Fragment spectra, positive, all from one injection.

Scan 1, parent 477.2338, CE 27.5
55.055=47.5 = C4H7+
67.055=40.4 = C5H7+
69.034=21.5 = C4H5O+
79.055=38.6 = C6H7+
81.034=23.6 = C5H5O+
81.071=41.2 = C6H9+
83.050=30.4 = C5H7O+
83.086=31.5 = C6H11+
91.055=29.2 = C7H7+
93.070=30.8 = C7H9+
95.086=25.5 = C7H11+
97.102=30.7 = C7H13+
105.071=23.9 = C8H9+
107.086=35.3 = C8H11+
109.102=46.8 = C8H13+
125.096=29.8 = C8H13O+
169.122=32.3 = C10H17O2+
211.169=58.0 = C13H23O2+
229.180=100.0 = C13H25O3+
367.227=30.9
385.238=54.6
459.274=35.7
What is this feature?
Ion C22H37O11+, likely [M+H]+ of C22H36O11; structure open.

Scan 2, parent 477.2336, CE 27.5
55.055=21.1 = C4H7+
67.055=18.0 = C5H7+
69.034=18.1 = C4H5O+
69.071=11.2 = C5H9+
81.034=12.2 = C5H5O+
81.071=17.4 = C6H9+
83.050=22.2 = C5H7O+
83.086=17.0 = C6H11+
85.029=21.8 = C4H5O2+
85.065=13.8 = C5H9O+
93.071=11.3 = C7H9+
95.086=11.4 = C7H11+
107.086=14.6 = C8H11+
109.102=49.6 = C8H13+
123.117=20.5 = C9H15+
125.096=11.8 = C8H13O+
127.112=19.8 = C8H15O+
167.143=18.0 = C11H19O+
169.122=34.5 = C10H17O2+
185.154=17.2 = C11H21O2+
211.169=80.9 = C13H23O2+
229.180=100.0 = C13H25O3+
Identity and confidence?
Composition C22H37O11+; not identified further.

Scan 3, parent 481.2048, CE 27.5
55.055=0.9
67.055=0.8
69.071=1.2 = C5H9+
70.923=1.4
81.071=0.8
86.097=2.0
105.070=1.0 = C8H9+
109.102=1.0 = C8H13+
120.081=0.9
130.065=1.6
133.101=0.8
137.060=0.8
157.076=1.2
233.151=3.3 = C13H22NaO2+
245.063=0.9
275.164=1.1
289.053=3.8 = C9H14NaO9+
395.204=7.6 = C19H32NaO7+
419.203=1.3
437.215=25.0 = C21H34NaO8+
463.196=1.2 = C22H32NaO9+
481.205=100.0 = C22H34NaO10+ precursor
Annotation?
Ion C22H34NaO10+, likely [M+Na]+ of C22H34O10; structure open.
Candidates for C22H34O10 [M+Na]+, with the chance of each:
CC1=CC(=O)CC(C)(C)C1CCC(C)OC1OC(COC(=O)CC(=O)O)C(O)C(O)C1O 0.29
something else 0.71

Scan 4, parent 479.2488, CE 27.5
69.035=18.1 = C4H5O+
69.071=12.5 = C5H9+
79.055=13.4 = C6H7+
81.071=30.4 = C6H9+
83.086=11.8 = C6H11+
85.029=31.0 = C4H5O2+
87.008=16.8 = C3H3O3+
93.071=18.8 = C7H9+
95.086=49.7 = C7H11+
105.019=13.0 = C3H5O4+
107.086=35.6 = C8H11+
109.029=12.0 = C6H5O2+
109.102=17.2 = C8H13+
121.101=41.6 = C9H13+
127.040=16.8 = C6H7O3+
135.117=16.3 = C10H15+
177.164=100.0 = C13H21+
195.174=54.3 = C13H23O+
213.185=14.6 = C13H25O2+
231.195=30.6 = C13H27O3+
317.059=15.5
317.095=22.0
What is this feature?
Ion C22H39O11+, likely [M+H]+ of C22H38O11; structure open.

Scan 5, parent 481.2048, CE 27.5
55.055=0.9
67.055=0.8
69.071=1.2 = C5H9+
70.923=1.4
81.071=0.8
86.097=2.0
105.070=1.0 = C8H9+
109.102=1.0 = C8H13+
120.081=0.9
130.065=1.6
133.101=0.8
137.060=0.8
157.076=1.2
233.151=3.3 = C13H22NaO2+
245.063=0.9
275.164=1.1
289.053=3.8 = C9H14NaO9+
395.204=7.6 = C19H32NaO7+
419.203=1.3
437.215=25.0 = C21H34NaO8+
463.196=1.2 = C22H32NaO9+
481.205=100.0 = C22H34NaO10+ precursor
Identity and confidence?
Ion C22H34NaO10+, likely [M+Na]+ of C22H34O10; structure open.
Candidates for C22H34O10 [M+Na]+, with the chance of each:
CC1=CC(=O)CC(C)(C)C1CCC(C)OC1OC(COC(=O)CC(=O)O)C(O)C(O)C1O 0.29
something else 0.71

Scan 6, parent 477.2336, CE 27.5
55.055=31.0 = C4H7+
67.055=22.3 = C5H7+
69.034=15.4 = C4H5O+
79.055=14.6 = C6H7+
81.071=24.8 = C6H9+
83.050=30.0 = C5H7O+
83.086=18.2 = C6H11+
85.029=16.1 = C4H5O2+
91.055=14.8 = C7H7+
93.070=18.2 = C7H9+
95.086=15.0 = C7H11+
107.086=23.1 = C8H11+
109.102=52.8 = C8H13+
123.117=17.2 = C9H15+
135.117=14.6 = C10H15+
167.143=15.6 = C11H19O+
169.123=35.0 = C10H17O2+
175.148=16.8 = C13H19+
176.152=15.5
211.169=78.8 = C13H23O2+
229.180=100.0 = C13H25O3+
385.238=15.0
Annotation?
Ion C22H37O11+, likely [M+H]+ of C22H36O11; structure open.

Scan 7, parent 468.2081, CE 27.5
69.034=3.0
83.050=5.1 = C5H7O+
85.029=2.6
96.081=10.5 = C6H10N+
102.092=4.0 = C5H12NO+
114.092=12.3 = C6H12NO+
124.076=16.9 = C7H10NO+
128.107=2.8
142.087=2.4
174.113=100.0 = C8H16NO3+
Identity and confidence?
Ion formula probably C19H34NO12+.

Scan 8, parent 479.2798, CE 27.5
69.071=15.9 = C5H9+
79.055=3.6
81.071=3.5
91.055=10.6 = C7H7+
93.071=3.7
105.070=57.5 = C8H9+
117.070=7.7 = C9H9+
119.086=100.0 = C9H11+
133.101=11.3 = C10H13+
147.117=4.9 = C11H15+
175.039=7.9 = C10H7O3+
203.034=13.0 = C11H7O4+
203.180=7.5 = C15H23+
205.050=40.2 = C11H9O4+
217.050=4.2 = C12H9O4+
229.085=5.3 = C14H13O3+
231.102=3.5
257.081=8.0 = C15H13O4+
259.097=21.6 = C15H15O4+
275.092=10.9 = C15H15O5+
277.107=99.9 = C15H17O5+
479.280=31.6 = C30H39O5+ precursor
What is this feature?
The ion is best explained as C30H39O5+.

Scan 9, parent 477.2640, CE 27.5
67.055=6.7 = C5H7+
69.071=4.2 = C5H9+
81.071=3.9
91.055=6.9 = C7H7+
105.070=19.5 = C8H9+
109.102=8.3 = C8H13+
117.070=7.0 = C9H9+
119.086=30.8 = C9H11+
131.086=9.0 = C10H11+
145.101=60.2 = C11H13+
159.117=11.9 = C12H15+
201.164=17.4 = C15H21+
211.076=10.2 = C14H11O2+
229.086=16.1 = C14H13O3+
239.071=6.1 = C15H11O3+
241.087=8.6 = C15H13O3+
244.074=4.3
257.081=36.0 = C15H13O4+
259.097=100.0 = C15H15O4+
377.173=4.9
459.253=25.1 = C30H35O4+
477.264=11.2 = C30H37O5+ precursor
What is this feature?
Ion formula probably C30H37O5+.

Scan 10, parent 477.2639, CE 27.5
67.055=5.3 = C5H7+
69.071=17.6 = C5H9+
81.070=5.5 = C6H9+
91.055=6.1 = C7H7+
105.070=26.5 = C8H9+
109.102=11.1 = C8H13+
117.070=4.9 = C9H9+
119.086=39.8 = C9H11+
131.086=5.7 = C10H11+
145.101=31.5 = C11H13+
155.086=4.4 = C12H11+
159.117=4.4 = C12H15+
201.164=11.8 = C15H21+
211.076=23.0 = C14H11O2+
229.086=23.6 = C14H13O3+
239.071=8.4 = C15H11O3+
241.086=10.1 = C15H13O3+
244.074=5.7
257.081=47.4 = C15H13O4+
259.097=100.0 = C15H15O4+
307.133=4.2 = C20H19O3+
459.254=12.9 = C30H35O4+
What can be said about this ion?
Ion formula probably C30H37O5+.

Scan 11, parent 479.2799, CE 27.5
69.071=19.9 = C5H9+
81.071=4.1 = C6H9+
91.055=12.4 = C7H7+
93.070=4.9 = C7H9+
105.070=68.9 = C8H9+
117.070=5.7 = C9H9+
119.086=100.0 = C9H11+
133.101=12.5 = C10H13+
147.117=6.2 = C11H15+
175.039=6.1 = C10H7O3+
203.034=12.0 = C11H7O4+
203.180=9.1 = C15H23+
205.050=36.4 = C11H9O4+
211.076=4.9 = C14H11O2+
229.086=6.2 = C14H13O3+
241.086=4.1 = C15H13O3+
257.081=8.0 = C15H13O4+
259.097=37.5 = C15H15O4+
275.091=10.8 = C15H15O5+
277.107=88.2 = C15H17O5+
461.268=4.1 = C30H37O4+
479.280=34.7 = C30H39O5+ precursor
Annotation?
The ion is best explained as C30H39O5+.

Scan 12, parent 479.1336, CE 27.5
81.071=3.3
91.055=3.6
105.070=6.0 = C8H9+
107.050=3.4
123.008=5.5
133.065=4.1 = C9H9O+
135.044=5.0 = C8H7O2+
152.011=3.9
161.060=3.6
171.081=10.4 = C12H11O+
177.055=4.8 = C10H9O3+
184.053=3.4
229.087=4.7 = C14H13O3+
255.065=100.0 = C15H11O4+
256.071=3.4
271.062=4.0
283.060=39.6 = C16H11O5+
284.068=17.7 = C16H12O5+•
285.076=34.4 = C16H13O5+
449.123=6.3 = C25H21O8+
461.122=30.2
479.135=87.0 = C26H23O9+ precursor
Best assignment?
Ion C26H23O9+, likely [M+H]+ of C26H22O9; structure open.
Candidates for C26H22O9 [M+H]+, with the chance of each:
COc1ccc(-c2coc3c4c(ccc3c2=O)OC(c2cc(O)c(O)c(OC)c2)C(CO)O4)cc1 (in silico) 0.13
something else 0.87

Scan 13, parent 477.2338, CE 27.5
67.055=27.0 = C5H7+
69.034=40.1 = C4H5O+
81.034=28.2 = C5H5O+
81.071=32.9 = C6H9+
85.029=64.9 = C4H5O2+
87.008=26.8 = C3H3O3+
95.086=62.1 = C7H11+
97.029=29.6 = C5H5O2+
105.019=31.4 = C3H5O4+
105.070=24.7 = C8H9+
107.086=31.5 = C8H11+
109.029=34.5 = C6H5O2+
109.102=44.3 = C8H13+
119.086=62.6 = C9H11+
123.117=42.7 = C9H15+
127.039=61.6 = C6H7O3+
133.102=26.7 = C10H13+
135.117=52.5 = C10H15+
175.148=87.9 = C13H19+
193.159=100.0 = C13H21O+
211.169=82.4 = C13H23O2+
315.087=35.0
What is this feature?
Ion C22H37O11+, likely [M+H]+ of C22H36O11; structure open.

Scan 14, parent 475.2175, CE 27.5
69.034=13.9 = C4H5O+
71.050=13.4 = C4H7O+
85.029=24.4 = C4H5O2+
85.065=10.4 = C5H9O+
93.070=9.5 = C7H9+
95.050=78.3 = C6H7O+
99.045=23.0 = C5H7O2+
105.070=13.3 = C8H9+
107.086=21.1 = C8H11+
109.029=11.0 = C6H5O2+
109.102=31.5 = C8H13+
121.101=9.5 = C9H13+
123.117=14.6 = C9H15+
127.039=14.3 = C6H7O3+
133.101=77.8 = C10H13+
151.111=16.3 = C10H15O+
153.091=34.3 = C9H13O2+
169.123=11.1 = C10H17O2+
173.133=26.6 = C13H17+
191.143=45.1 = C13H19O+
209.154=100.0 = C13H21O2+
227.164=11.5 = C13H23O3+
Identity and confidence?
Composition C22H35O11+; not identified further.

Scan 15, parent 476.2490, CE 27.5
69.034=3.9
69.071=4.5 = C5H9+
81.034=2.4
81.070=2.5
85.029=7.8 = C4H5O2+
87.008=3.2
91.055=2.8
95.086=5.3 = C7H11+
97.029=3.9
105.019=2.9
105.070=8.8 = C8H9+
107.086=2.5
109.029=2.5
119.086=28.2 = C9H11+
121.101=2.4
127.039=7.3 = C6H7O3+
133.101=26.5 = C10H13+
145.050=2.9
147.117=5.7 = C11H15+
175.148=100.0 = C13H19+
177.164=2.6
193.159=4.9 = C13H21O+
What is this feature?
Ion C22H38NO10+, likely [M+NH4]+ of C22H34O10; structure open. Likely class: Prenol lipids.

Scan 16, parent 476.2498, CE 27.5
69.071=12.0 = C5H9+
79.055=17.1 = C6H7+
81.071=17.2 = C6H9+
85.029=10.4 = C4H5O2+
91.055=16.7 = C7H7+
93.071=22.9 = C7H9+
95.086=30.5 = C7H11+
105.070=70.3 = C8H9+
107.086=37.6 = C8H11+
119.086=67.9 = C9H11+
123.117=8.6 = C9H15+
133.101=96.3 = C10H13+
135.117=51.3 = C10H15+
137.096=8.6 = C9H13O+
147.117=10.5 = C11H15+
175.148=100.0 = C13H19+
193.160=12.1 = C13H21O+
298.047=9.5
299.051=14.7
313.070=22.8
314.074=61.5
315.087=24.2
What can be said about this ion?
Ion C22H38NO10+, likely [M+NH4]+ of C22H34O10; structure open.

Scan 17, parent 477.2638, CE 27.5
67.055=4.0 = C5H7+
69.071=13.3 = C5H9+
81.071=4.5 = C6H9+
91.055=4.4 = C7H7+
105.070=20.9 = C8H9+
109.102=8.9 = C8H13+
117.070=3.9
119.086=27.4 = C9H11+
131.086=3.4
145.101=26.2 = C11H13+
201.164=9.9 = C15H21+
211.076=17.2 = C14H11O2+
213.090=3.6
229.086=21.8 = C14H13O3+
239.070=9.7 = C15H11O3+
241.086=8.6 = C15H13O3+
242.058=3.7
244.073=5.4
257.081=60.7 = C15H13O4+
259.097=100.0 = C15H15O4+
307.132=3.4
459.253=12.9 = C30H35O4+
What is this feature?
Ion formula probably C30H37O5+.

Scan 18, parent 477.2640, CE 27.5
67.055=11.8 = C5H7+
69.071=6.6 = C5H9+
81.071=6.3 = C6H9+
91.055=11.6 = C7H7+
105.070=21.8 = C8H9+
109.102=16.4 = C8H13+
117.070=9.3 = C9H9+
119.086=52.0 = C9H11+
131.086=13.0 = C10H11+
145.101=78.8 = C11H13+
159.117=19.2 = C12H15+
201.164=28.8 = C15H21+
211.076=18.8 = C14H11O2+
229.086=22.6 = C14H13O3+
239.070=8.0 = C15H11O3+
241.086=12.0 = C15H13O3+
244.073=8.0
257.081=46.3 = C15H13O4+
259.097=100.0 = C15H15O4+
377.175=11.9 = C24H25O4+
459.254=47.0 = C30H35O4+
477.264=13.2 = C30H37O5+ precursor
What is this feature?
Ion formula probably C30H37O5+.

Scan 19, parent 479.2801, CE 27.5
67.055=13.0 = C5H7+
69.071=11.4 = C5H9+
81.071=9.8 = C6H9+
91.055=13.6 = C7H7+
93.071=7.3 = C7H9+
105.070=32.1 = C8H9+
109.102=14.3 = C8H13+
117.070=11.6 = C9H9+
119.086=45.2 = C9H11+
130.078=7.0
131.086=9.8 = C10H11+
145.101=87.2 = C11H13+
159.117=15.2 = C12H15+
175.039=24.8 = C10H7O3+
201.164=20.4 = C15H21+
203.034=49.9 = C11H7O4+
205.050=100.0 = C11H9O4+
259.097=22.3 = C15H15O4+
261.112=82.6 = C15H17O4+
307.284=8.9
461.269=20.3 = C30H37O4+
479.278=8.0 = C30H39O5+ precursor
What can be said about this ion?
Ion formula probably C30H39O5+.

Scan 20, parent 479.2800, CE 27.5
69.071=17.0 = C5H9+
91.055=8.7 = C7H7+
95.086=4.4 = C7H11+
105.070=60.3 = C8H9+
117.070=6.1 = C9H9+
119.086=100.0 = C9H11+
133.102=8.5 = C10H13+
147.117=6.7 = C11H15+
175.040=4.9 = C10H7O3+
203.034=10.6 = C11H7O4+
203.180=9.4 = C15H23+
205.050=31.8 = C11H9O4+
206.058=5.1
211.076=4.9 = C14H11O2+
229.086=8.3 = C14H13O3+
241.086=6.8 = C15H13O3+
257.081=11.2 = C15H13O4+
259.097=40.4 = C15H15O4+
275.092=10.8 = C15H15O5+
277.107=94.5 = C15H17O5+
461.267=4.7
479.280=44.8 = C30H39O5+ precursor
Which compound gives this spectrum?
The ion is best explained as C30H39O5+.

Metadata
Source given for the study: Amorpha fruticosa
MS platform: Q Exactive
Data set: Reference metabolome of Amorpha fruticosa, several tissues, redundant spectra removed
